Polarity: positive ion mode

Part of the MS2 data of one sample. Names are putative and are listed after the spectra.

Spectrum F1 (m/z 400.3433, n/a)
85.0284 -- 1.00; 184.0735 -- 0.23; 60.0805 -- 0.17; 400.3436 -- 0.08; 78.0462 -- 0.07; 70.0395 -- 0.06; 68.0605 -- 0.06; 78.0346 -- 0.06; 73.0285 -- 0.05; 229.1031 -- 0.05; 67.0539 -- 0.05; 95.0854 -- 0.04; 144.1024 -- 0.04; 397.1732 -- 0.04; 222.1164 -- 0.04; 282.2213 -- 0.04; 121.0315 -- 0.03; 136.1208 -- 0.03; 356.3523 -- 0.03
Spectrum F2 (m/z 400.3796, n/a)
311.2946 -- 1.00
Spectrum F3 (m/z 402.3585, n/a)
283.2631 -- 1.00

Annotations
F1 (400.3433): Ion formula C23H46NO4+; adduct and structure open. (p = 1.00).
Assigned peaks: 60.0805: C3H10N+; 67.0539: C5H7+; 73.0285: C3H5O2+; 78.0346: C5H4N+; 85.0284: C4H5O2+; 95.0854: C7H11+; 144.1024: C7H14NO2+; 400.3436: precursor
F2 (400.3796): C24H50NO3+; most likely C24H50NO3 as [M]+. No structure assigned.
Assigned peaks: 311.2946: C20H39O2+ (C4H11NO lost)
Ranked candidates for C24H50NO3 [M]+: 2-hydroxyethyl-dimethyl-(2-octadecanoyloxyethyl)azanium, CCCCCCCCCCCCCCCCCC(=O)OCC[N+](C)(C)CCO, p=49%; something else, p=51%
F3 (402.3585): Ion formula C23H48NO4+; adduct and structure open. (p = 0.92).
Assigned peaks: 283.2631: C18H35O2+
